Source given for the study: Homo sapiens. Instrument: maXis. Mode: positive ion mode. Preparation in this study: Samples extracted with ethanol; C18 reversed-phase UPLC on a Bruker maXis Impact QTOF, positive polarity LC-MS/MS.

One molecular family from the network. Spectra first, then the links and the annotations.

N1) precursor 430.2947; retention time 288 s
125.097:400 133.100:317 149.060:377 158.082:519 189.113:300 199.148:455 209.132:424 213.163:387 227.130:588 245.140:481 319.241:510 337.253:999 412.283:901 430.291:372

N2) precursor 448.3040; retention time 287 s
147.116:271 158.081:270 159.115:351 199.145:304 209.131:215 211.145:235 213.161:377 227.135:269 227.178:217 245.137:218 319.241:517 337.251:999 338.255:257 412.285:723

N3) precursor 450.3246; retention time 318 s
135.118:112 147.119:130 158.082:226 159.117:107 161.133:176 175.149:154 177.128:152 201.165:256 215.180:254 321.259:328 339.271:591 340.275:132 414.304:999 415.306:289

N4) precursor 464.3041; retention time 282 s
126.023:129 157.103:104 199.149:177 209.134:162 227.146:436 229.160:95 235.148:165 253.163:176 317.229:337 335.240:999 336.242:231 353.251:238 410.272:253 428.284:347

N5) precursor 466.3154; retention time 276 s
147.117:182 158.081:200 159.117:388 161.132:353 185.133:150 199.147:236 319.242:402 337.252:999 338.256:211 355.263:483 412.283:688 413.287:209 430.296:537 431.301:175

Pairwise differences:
N5 vs N2: delta m/z 18.011, +H2O
N5 vs N4: delta m/z 2.011, +H2
N3 vs N2: delta m/z 2.021, +H2
N2 vs N1: delta m/z 18.009, +H2O

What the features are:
N5: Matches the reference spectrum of glycohyocholic acid. Formula C26H43NO6, ion [M+H]+, structure CC(CCC(=O)NCC(=O)O)C1CCC2C3C(O)C(O)C4CC(O)CCC4(C)C3CCC12C.
N2: Ion formula C26H42NO5+; adduct and structure open.
N4: C26H42NO6+; most likely C26H41NO6 as [M+H]+. No structure assigned.
N3: Level 2: glycodeoxycholic acid | C26H43NO5 | [M+H]+ | CC(CCC(=O)NCC(=O)O)C1CCC2C3CCC4CC(O)CCC4(C)C3CC(O)C12C Could also be Glycoursodeoxycholic acid (CC(CCC(=O)NCC(=O)O)C1CCC2C3C(O)CC4CC(O)CCC4(C)C3CCC12C).
N1: Ion formula C26H40NO4+; adduct and structure open. Class: Steroids and steroid derivatives.
